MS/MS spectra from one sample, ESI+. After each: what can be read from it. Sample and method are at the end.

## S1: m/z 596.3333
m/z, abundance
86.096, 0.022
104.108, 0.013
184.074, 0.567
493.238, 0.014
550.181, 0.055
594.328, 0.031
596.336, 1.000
Unknown. RT = 1.3 min

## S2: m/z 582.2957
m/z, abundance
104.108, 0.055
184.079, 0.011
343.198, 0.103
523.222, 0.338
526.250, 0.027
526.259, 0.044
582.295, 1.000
[M+K]+ of LPC 20:4, C28H50NO7P. This ion alone may not settle the call. RT = 1.3 min.
Peak formulas, by exact mass: 104.108: C5H14NO+; 523.222: C25H41KO7P+ loss of C3H9N; 582.295: C28H50KNO7P+ precursor

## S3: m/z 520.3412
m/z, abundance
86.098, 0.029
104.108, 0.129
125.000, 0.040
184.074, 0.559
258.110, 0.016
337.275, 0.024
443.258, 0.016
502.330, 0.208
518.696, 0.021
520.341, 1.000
Level 3: LPC 18:2 | C26H50NO7P | [M+H]+. RT = 1.3 min.
Peak formulas, by exact mass: 104.108: C5H14NO+; 125.000: C2H6O4P+; 184.074: C5H15NO4P+; 337.275: C21H37O3+; 502.330: C26H49NO6P+ loss of H2O; 520.341: C26H51NO7P+ precursor

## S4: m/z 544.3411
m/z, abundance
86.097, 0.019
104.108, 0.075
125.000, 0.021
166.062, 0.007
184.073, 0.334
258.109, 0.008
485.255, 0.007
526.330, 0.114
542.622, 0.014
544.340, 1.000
[M+H]+ of LPC 20:4, C28H50NO7P (rule-based lipid annotation). RT = 1.3 min.
Peak formulas, by exact mass: 86.097: C5H12N+; 104.108: C5H14NO+; 125.000: C2H6O4P+; 184.073: C5H15NO4P+; 526.330: C28H49NO6P+ loss of H2O; 544.340: C28H51NO7P+ precursor

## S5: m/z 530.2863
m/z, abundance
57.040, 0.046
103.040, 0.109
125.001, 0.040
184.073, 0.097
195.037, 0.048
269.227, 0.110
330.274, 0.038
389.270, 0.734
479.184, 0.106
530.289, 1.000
The ion is C26H45NO8P+. RT = 1.4 min.
Peak formulas, by exact mass: 103.040: C4H7O3+; 184.073: C5H15NO4P+; 269.227: C20H29+; 389.270: C24H37O4+; 530.289: C26H45NO8P+ precursor

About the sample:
Study organism: Homo sapiens/Rattus norvegicus
Method: QTOF positive mode
Title: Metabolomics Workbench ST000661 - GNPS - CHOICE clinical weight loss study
